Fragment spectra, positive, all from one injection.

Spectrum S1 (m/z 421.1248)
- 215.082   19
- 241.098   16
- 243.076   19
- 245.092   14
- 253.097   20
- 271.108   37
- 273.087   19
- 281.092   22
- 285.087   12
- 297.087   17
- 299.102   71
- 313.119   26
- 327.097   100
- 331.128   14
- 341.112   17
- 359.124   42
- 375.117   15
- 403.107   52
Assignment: Unknown. Retention time: 254 s.

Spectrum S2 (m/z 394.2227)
- 148.076   13 C9H10NO+
- 180.102   33 C10H14NO2+
- 196.097   4 C10H14NO3+
- 344.186   32 C20H26NO4+
- 376.142   8
- 376.213   95 C21H30NO5+
- 394.224   100 C21H32NO6+ (precursor)
Assignment: C21H32NO6+; most likely C21H31NO6 as [M+H]+. No structure assigned. Retention time: 257 s.

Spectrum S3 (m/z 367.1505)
- 206.118   5 C12H16NO2+
- 209.079   5
- 223.095   5
- 234.113   7 C13H16NO3+
- 243.114   6
- 260.128   17 C15H18NO3+
- 265.141   9
- 275.137   7
- 277.118   12 C14H17N2O4+
- 279.157   9
- 289.118   5 C15H17N2O4+
- 295.129   6 C14H19N2O5+
- 303.133   27 C16H19N2O4+
- 305.147   8
- 307.127   8
- 321.144   16 C16H21N2O5+
- 331.127   12
- 349.140   100 C17H21N2O6+
Assignment: Ion formula C17H23N2O7+; adduct and structure open. Retention time: 257 s.

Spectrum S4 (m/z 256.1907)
- 81.070   4 C6H9+
- 93.070   4 C7H9+
- 95.086   2 C7H11+
- 107.086   2 C8H11+
- 111.044   38 C6H7O2+
- 154.123   5 C9H16NO+
- 178.085   7
- 196.096   6
- 203.070   7
- 220.170   6 C14H22NO+
- 221.081   7
- 224.092   9
- 224.128   2
- 238.109   4
- 238.144   2
- 238.180   34 C14H24NO2+
- 256.191   100 C14H26NO3+ (precursor)
Assignment: Ion formula C14H26NO3+; adduct and structure open. Retention time: 262 s.

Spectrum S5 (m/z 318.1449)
- 99.044   8 C5H7O2+
- 133.101   7 C10H13+
- 137.071   29 C7H9N2O+
- 139.075   11 C8H11O2+
- 142.123   25 C8H16NO+
- 165.066   95 C8H9N2O2+
- 169.087   7 C9H13O3+
- 182.081   13 C9H12NO3+
- 183.077   100 C8H11N2O3+
- 255.113   17 C15H15N2O2+
- 255.137   29 C15H17N3O+•
- 256.144   7 C15H18N3O+
- 273.123   55 C15H17N2O3+
- 282.123   7
- 283.112   11
- 287.163   53
- 300.134   48 C16H18N3O3+
- 301.119   31 C16H17N2O4+
Assignment: Ion formula C16H20N3O4+; adduct and structure open. Retention time: 264 s.

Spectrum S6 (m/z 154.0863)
- 94.065   27 C6H8N+
- 95.049   60 C6H7O+
- 109.065   9 C7H9O+
- 122.060   44 C7H8NO+
- 126.091   100 C7H12NO+
- 127.075   25 C7H11O2+
- 154.086   53 C8H12NO2+ (precursor)
Assignment: Ion formula C8H12NO2+; adduct and structure open. Retention time: 268 s.

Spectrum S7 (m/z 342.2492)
- 87.044   5 C4H7O2+
- 89.060   100 C4H9O2+
- 101.060   12 C5H9O2+
- 103.075   66 C5H11O2+
- 107.071   5 C4H11O3+
- 117.091   7 C6H13O2+
- 133.086   42 C6H13O3+
- 147.102   43 C7H15O3+
- 151.097   5 C6H15O4+
- 161.117   14 C8H17O3+
- 191.128   12
- 205.143   9
- 209.139   7 C9H21O5+
- 267.180   7 C12H27O6+
- 307.119   4
- 325.223   40 C15H33O7+
Assignment: C15H36NO7+; most likely C15H32O7 as [M+NH4]+. No structure assigned. Class: Organooxygen compounds. Retention time: 269 s.

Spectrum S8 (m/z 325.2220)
- 75.044   13 C3H7O2+
- 87.044   13 C4H7O2+
- 89.060   100 C4H9O2+
- 101.060   13 C5H9O2+
- 103.076   49 C5H11O2+
- 109.065   13 C7H9O+
- 133.086   30 C6H13O3+
- 147.102   25 C7H15O3+
- 173.097   13 C12H13O+
- 201.091   13
- 215.107   13
- 219.100   8
- 233.118   11
- 261.112   19
- 279.122   23
- 289.108   11
- 307.117   19
- 325.223   8 C15H33O7+ (precursor)
Assignment: C15H33O7+; most likely C15H32O7 as [M+H]+. No structure assigned. Retention time: 271 s.

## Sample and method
Source: Pseudo-nitzschia galaxiae
MS platform: Q-Exactive
Sample: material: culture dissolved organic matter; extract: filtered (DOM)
Title: Pseudonitzschia Metabolomes
Keywords: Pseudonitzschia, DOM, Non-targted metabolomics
